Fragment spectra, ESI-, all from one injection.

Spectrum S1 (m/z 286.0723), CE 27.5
65.0033 8 C4HO-
93.0348 6 C6H5O-
94.0301 5 C5H4NO-
95.0139 4 C5H3O2-
96.0092 5 C4H2NO2-
110.0248 9 C5H4NO2-
119.0504 71 C8H7O-
120.0536 5
122.0249 17 C6H4NO2-
124.0041 4
136.0041 8
136.0406 9 C7H6NO2-
138.0199 26 C6H4NO3-
152.0355 61 C7H6NO3-
153.0197 6 C7H5O4-
164.9829 8
165.9866 6
166.0148 46 C7H4NO4-
180.0305 23 C8H6NO4-
192.0304 5 C9H6NO4-
258.0771 6 C14H12NO4-
286.0723 100 precursor
Composition C15H12NO5-; not identified further.

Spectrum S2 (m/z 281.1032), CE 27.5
55.0188 8 C3H3O-
57.0345 9 C3H5O-
59.0138 25 C2H3O2-
71.0139 100 C3H3O2-
72.9932 2
73.0295 22 C3H5O2-
83.0140 11 C4H3O2-
85.0296 60 C4H5O2-
87.0089 3
89.0244 7 C3H5O3-
95.0140 17 C5H3O2-
99.0089 7 C4H3O3-
101.0245 17 C4H5O3-
113.0246 71 C5H5O3-
119.0503 63 C8H7O-
134.0365 2
137.0608 6 C8H9O2-
161.0459 5 C6H9O5-
193.1237 2
237.1135 2
281.1035 16 precursor
Ion C14H17O6-, likely [M-H]- of C14H18O6; structure open.
Possible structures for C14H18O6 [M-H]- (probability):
8% OCC1OC2OCC(c3ccccc3)OC2C(O)C1O
4% OC1OC2COCC(c3ccccc3)OC2C(O)C1O
4% OCC1OC(c2ccccc2)OC(C2COCO2)C1O
84% something else

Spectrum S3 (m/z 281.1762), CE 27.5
59.0139 100 C2H3O2-
96.9602 48
98.9565 2
151.1136 2
219.1751 4
221.1551 4
281.1769 40 precursor
Ion C16H25O4-, likely [M-H]- of C16H26O4; structure open.

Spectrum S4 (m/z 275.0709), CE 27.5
58.0298 24 C2H4NO-
74.0247 41 C2H4NO2-
82.0298 27 C4H4NO-
96.0456 24 C5H6NO-
97.0409 22 C4H5N2O-
98.0250 11 C4H4NO2-
99.0564 51 C4H7N2O-
108.0457 22 C6H6NO-
111.0090 13 C5H3O3-
112.0405 33 C5H6NO2-
112.0769 28 C6H10NO-
113.0357 24 C4H5N2O2-
124.0407 16 C6H6NO2-
126.0563 16 C6H8NO2-
127.0514 31 C5H7N2O2-
137.0723 15 C7H9N2O-
140.0719 39 C7H10NO2-
155.0827 64 C7H11N2O2-
165.0670 49 C8H9N2O2-
183.0776 100 C8H11N2O3-
227.0676 90 C9H11N2O5-
275.0718 28 precursor
Ion C10H15N2O5S-, likely [M-H]- of C10H16N2O5S; structure open.

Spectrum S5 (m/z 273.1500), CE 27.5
65.0033 4
97.0658 10 C6H9O-
107.0505 9 C7H7O-
108.0216 6
119.0868 32 C9H11-
121.0664 3
125.0246 38 C6H5O3-
135.0452 5 C8H7O2-
135.0821 3
145.1025 3
147.0814 3
163.0766 100 C10H11O2-
163.1129 5 C11H15O-
164.0806 4
211.1490 3
215.1075 6 C14H15O2-
227.1448 4
229.1596 18 C16H21O-
239.1079 8 C16H15O2-
245.1548 4
255.1393 37 C17H19O2-
273.1499 65 precursor
Composition C17H21O3-; not identified further.

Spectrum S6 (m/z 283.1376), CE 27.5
79.9573 1
183.0122 19 C8H7O3S-
184.0202 5 C8H8O3S-•
197.0279 27 C9H9O3S-
198.0356 11 C9H10O3S-•
230.0260 2
255.0293 2
268.0381 1
283.1376 100 precursor
Ion C15H23O3S-, likely [M-H]- of C15H24O3S; structure open.
Possible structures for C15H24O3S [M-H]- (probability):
17% CCCCCCC(C)(C)c1ccc(S(=O)(=O)O)cc1 (in silico)
83% something else

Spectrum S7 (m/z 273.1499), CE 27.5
57.0344 3
57.9755 3
97.0659 8 C6H9O-
107.0505 9 C7H7O-
108.0219 5
119.0502 3
119.0868 35 C9H11-
121.0663 3
125.0246 36 C6H5O3-
135.0452 5 C8H7O2-
135.0819 2
145.1027 3
163.0767 100 C10H11O2-
163.1125 8 C11H15O-
164.0802 4
211.1492 3
215.1080 6 C14H15O2-
227.1443 3
229.1600 17 C16H21O-
239.1076 7 C16H15O2-
255.1393 38 C17H19O2-
273.1500 57 precursor
Composition C17H21O3-; not identified further.

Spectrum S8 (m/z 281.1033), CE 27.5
55.0189 5 C3H3O-
57.0346 8 C3H5O-
59.0139 20 C2H3O2-
71.0139 100 C3H3O2-
72.9932 3
73.0296 22 C3H5O2-
83.0139 8 C4H3O2-
85.0296 63 C4H5O2-
87.0090 3
89.0245 6 C3H5O3-
95.0140 16 C5H3O2-
99.0089 6 C4H3O3-
101.0245 19 C4H5O3-
113.0246 73 C5H5O3-
119.0504 58 C8H7O-
134.0376 11 C8H6O2-•
137.0610 5 C8H9O2-
149.0611 5 C9H9O2-
161.0457 5 C6H9O5-
178.0273 7
193.0508 23 C10H9O4-
281.1046 17 precursor
Ion C14H17O6-, likely [M-H]- of C14H18O6; structure open.
Possible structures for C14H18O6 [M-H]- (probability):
8% OCC1OC2OCC(c3ccccc3)OC2C(O)C1O
4% OC1OC2COCC(c3ccccc3)OC2C(O)C1O
4% OCC1OC(c2ccccc2)OC(C2COCO2)C1O
84% something else

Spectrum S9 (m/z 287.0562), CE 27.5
65.0025 30 C4HO-
92.9983 4
95.0131 3
96.9934 7 C4HO3-
111.0090 6 C5H3O3-
119.0503 20 C8H7O-
120.9928 4
124.0166 6
136.9882 26
139.0038 16
153.0195 27 C7H5O4-
164.9830 56
166.9986 13
171.0455 5 C11H7O2-
181.0144 10 C8H5O5-
199.0399 6 C12H7O3-
241.0515 6 C14H9O4-
242.0213 5
243.0659 5 C14H11O4-
269.0456 100 C15H9O5-
270.0492 5
287.0564 52 precursor
Composition C15H11O6-; not identified further.

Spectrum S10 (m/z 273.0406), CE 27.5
65.0033 100 C4HO-
96.9601 4
108.9933 8
111.0088 2
119.0503 9
127.0039 3
143.0503 13 C10H7O-
145.0297 4
147.0091 2
152.9831 4
157.0659 5 C11H9O-
159.0455 3
161.0611 7
185.0607 12 C12H9O2-
187.0404 5 C11H7O3-
201.0562 4
229.0506 11 C13H9O4-
255.0295 2
273.0404 80 precursor
Ion C14H9O6-, likely [M-H]- of C14H10O6; structure open.

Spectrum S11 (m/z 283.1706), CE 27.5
107.0504 100 C7H7O-
108.0538 2
163.1130 98 C11H15O-
164.1163 3
255.0301 5
268.0376 3
283.1705 81 precursor
Composition C19H23O2-; not identified further.

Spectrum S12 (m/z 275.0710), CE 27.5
58.0298 25 C2H4NO-
74.0248 44 C2H4NO2-
82.0299 27 C4H4NO-
83.0139 11 C4H3O2-
96.0454 22 C5H6NO-
97.0407 23 C4H5N2O-
98.0246 17 C4H4NO2-
99.0564 48 C4H7N2O-
108.0455 20 C6H6NO-
110.0250 10 C5H4NO2-
112.0406 31 C5H6NO2-
112.0770 22 C6H10NO-
113.0360 17 C4H5N2O2-
124.0406 17 C6H6NO2-
127.0514 28 C5H7N2O2-
137.0724 15 C7H9N2O-
140.0718 36 C7H10NO2-
155.0829 71 C7H11N2O2-
165.0672 48 C8H9N2O2-
183.0776 94 C8H11N2O3-
227.0674 100 C9H11N2O5-
275.0706 24 precursor
Ion C10H15N2O5S-, likely [M-H]- of C10H16N2O5S; structure open.

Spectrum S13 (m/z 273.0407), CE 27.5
81.0348 2
83.0139 20 C4H3O2-
93.0350 2
107.0140 4
111.0089 21 C5H3O3-
117.0348 100 C8H5O-
118.0381 3
130.0877 7
135.0454 3
143.1190 5
145.0297 2
153.0193 2
158.0374 2
159.0452 9 C10H7O2-
161.0246 6 C9H5O3-
173.0609 19 C11H9O2-
185.0609 3
201.0559 89 C12H9O3-
202.0588 3
229.1192 5
245.0447 4
273.0403 7 precursor
Ion C14H9O6-, likely [M-H]- of C14H10O6; structure open.

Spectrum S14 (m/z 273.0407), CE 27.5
59.0138 5 C2H3O2-
65.0033 5 C4HO-
83.0139 19 C4H3O2-
93.0347 4 C6H5O-
107.0140 54
109.0295 1
111.0089 3 C5H3O3-
117.0348 18 C8H5O-
119.0503 1
133.0296 5 C8H5O2-
135.0454 6
136.9881 1
153.0197 2 C7H5O4-
159.0451 1
161.0245 25 C9H5O3-
178.9988 25
185.0246 2
201.0557 2
217.0505 2 C12H9O4-
255.0299 4
257.0092 3
273.0406 100 precursor
Ion C14H9O6-, likely [M-H]- of C14H10O6; structure open.

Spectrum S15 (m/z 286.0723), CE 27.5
65.0033 5 C4HO-
96.0456 2
98.0248 18 C4H4NO2-
111.0089 2
119.0503 11 C8H7O-
136.9882 4
139.0039 4
140.0355 100 C6H6NO3-
141.0390 2
153.0196 2
164.9831 7
269.0458 12 C15H9O5-
286.0728 6 precursor
Composition C15H12NO5-; not identified further.

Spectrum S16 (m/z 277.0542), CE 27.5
79.9574 8
121.0298 1
122.0375 24 C7H6O2-•
170.0048 1
185.9994 28 C7H6O4S-•
187.0029 1
198.0682 1
213.0920 1
277.0541 100 precursor
Ion C14H13O4S-, likely [M-H]- of C14H14O4S; structure open.

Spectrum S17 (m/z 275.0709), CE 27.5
58.0298 22 C2H4NO-
74.0248 44 C2H4NO2-
82.0297 24 C4H4NO-
96.0457 20 C5H6NO-
97.0408 26 C4H5N2O-
98.0248 14 C4H4NO2-
99.0565 46 C4H7N2O-
108.0455 18 C6H6NO-
111.0089 13 C5H3O3-
112.0407 28 C5H6NO2-
112.0770 21 C6H10NO-
113.0358 20 C4H5N2O2-
124.0401 15 C6H6NO2-
126.0563 14 C6H8NO2-
127.0515 31 C5H7N2O2-
140.0719 40 C7H10NO2-
143.0464 13 C5H7N2O3-
155.0827 59 C7H11N2O2-
165.0670 48 C8H9N2O2-
183.0774 90 C8H11N2O3-
227.0674 100 C9H11N2O5-
275.0739 20 precursor
Ion C10H15N2O5S-, likely [M-H]- of C10H16N2O5S; structure open. Class: Carboxylic acids and derivatives.

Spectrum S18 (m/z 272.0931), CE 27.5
69.0347 12 C4H5O-
81.0347 11 C5H5O-
94.0299 18 C5H4NO-
96.0456 12 C5H6NO-
97.0296 19 C5H5O2-
110.0249 11 C5H4NO2-
117.0347 37 C8H5O-
124.0404 8 C6H6NO2-
125.0246 7 C6H5O3-
131.0504 9 C9H7O-
133.0663 6 C9H9O-
161.0610 9 C10H9O2-
166.0510 10 C8H8NO3-
169.0658 10 C12H9O-
183.0818 6 C13H11O-
185.0973 39 C13H13O-
187.0401 11 C11H7O3-
188.0480 100 C11H8O3-•
189.0556 29 C11H9O3-
211.0764 14 C14H11O2-
229.0870 17 C14H13O3-
254.0824 18 C15H12NO3-
Ion C15H14NO4-, likely [M-H]- of C15H15NO4; structure open.

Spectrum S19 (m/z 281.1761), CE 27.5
59.0139 48 C2H3O2-
69.0347 8 C4H5O-
95.0502 2
96.9603 8
97.0660 11 C6H9O-
99.0814 5 C6H11O-
107.0867 5 C8H11-
108.0578 3
119.0868 13 C9H11-
125.0608 5 C7H9O2-
135.0816 5 C9H11O-
137.0974 46 C9H13O-
143.0715 100 C7H11O3-
144.0747 2
155.0712 2
173.0818 10 C8H13O4-
219.1756 2
263.1652 9 C16H23O3-
281.1754 34 precursor
Composition C16H25O4-; not identified further. Class: Fatty Acyls.

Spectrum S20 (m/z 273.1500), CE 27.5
57.0345 4
97.0661 10 C6H9O-
107.0504 9 C7H7O-
108.0218 11 C6H4O2-•
119.0502 4 C8H7O-
119.0869 35 C9H11-
121.0662 6 C8H9O-
125.0246 33 C6H5O3-
135.0451 7 C8H7O2-
135.0817 3
145.1027 5 C11H13-
163.0767 100 C10H11O2-
163.1129 7 C11H15O-
164.0799 4
211.1495 4 C16H19-
215.1077 6 C14H15O2-
225.0917 3
227.1447 6 C16H19O-
229.1598 23 C16H21O-
239.1079 12 C16H15O2-
255.1393 53 C17H19O2-
273.1499 79 precursor
Composition C17H21O3-; not identified further.

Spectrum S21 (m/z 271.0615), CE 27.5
57.0345 2 C3H5O-
63.0240 6 C5H3-
65.0033 5 C4HO-
83.0140 7 C4H3O2-
91.0555 2 C7H7-
107.0139 6
115.0554 1 C9H7-
117.0347 1 C8H5O-
119.0504 4 C8H7O-
124.0171 2 C6H4O3-•
125.0246 10 C6H5O3-
137.0244 1 C7H5O3-
151.0038 8
157.0660 3 C11H9O-
161.0608 6
165.0193 1 C8H5O4-
185.0607 2 C12H9O2-
197.0609 10 C13H9O2-
215.0712 2 C13H11O3-
225.0560 3 C14H9O3-
253.0508 14 C15H9O4-
271.0614 100 precursor
Composition C15H11O5-; not identified further.

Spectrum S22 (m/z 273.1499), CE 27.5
57.0344 3
93.0708 3
97.0659 9 C6H9O-
107.0504 10 C7H7O-
108.0218 10 C6H4O2-•
119.0505 5 C8H7O-
119.0867 33 C9H11-
121.0660 5 C8H9O-
125.0245 34 C6H5O3-
135.0454 8 C8H7O2-
135.0820 2
137.0612 2
145.1024 3
163.0766 100 C10H11O2-
163.1125 5 C11H15O-
164.0800 3
215.1077 5 C14H15O2-
227.1435 3
229.1597 21 C16H21O-
245.1547 3
255.1392 14 C17H19O2-
273.1498 74 precursor
Composition C17H21O3-; not identified further.

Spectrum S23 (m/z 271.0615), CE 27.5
57.0345 17 C3H5O-
81.0346 2
83.0140 2
119.0504 8 C8H7O-
125.0246 100 C6H5O3-
151.0038 2
271.0613 8 precursor
Composition C15H11O5-; not identified further.

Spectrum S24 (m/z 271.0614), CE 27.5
65.0033 7 C4HO-
83.0140 2 C4H3O2-
95.0139 3 C5H3O2-
108.0219 3
111.0089 9 C5H3O3-
117.0349 3 C8H5O-
119.0501 7 C8H7O-
124.0168 24 C6H4O3-•
136.0168 4
136.9882 6
139.0038 9
151.0036 5
152.0118 16 C7H4O4-•
157.0659 3 C11H9O-
166.9986 4
173.0611 7 C11H9O2-
185.0613 6 C12H9O2-
225.0559 7 C14H9O3-
227.0715 6 C14H11O3-
243.0663 54 C14H11O4-
253.0504 5 C15H9O4-
271.0613 100 precursor
Composition C15H11O5-; not identified further.

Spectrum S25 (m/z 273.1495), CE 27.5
57.0344 2
69.0672 5
93.0346 2
93.0707 2
97.0659 6 C6H9O-
107.0504 5 C7H7O-
108.0218 5
119.0502 2 C8H7O-
119.0867 18 C9H11-
121.0663 3 C8H9O-
125.0246 22 C6H5O3-
135.0454 4 C8H7O2-
137.0611 2
145.1026 2
163.0766 52 C10H11O2-
163.1130 5 C11H15O-
215.1081 4 C14H15O2-
227.1446 2 C16H19O-
229.1600 14 C16H21O-
239.1086 2
255.1393 14 C17H19O2-
273.1498 100 precursor
Composition C17H21O3-; not identified further.

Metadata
Study organism: Scutellaria barbata
MS platform: Q Exactive
Study: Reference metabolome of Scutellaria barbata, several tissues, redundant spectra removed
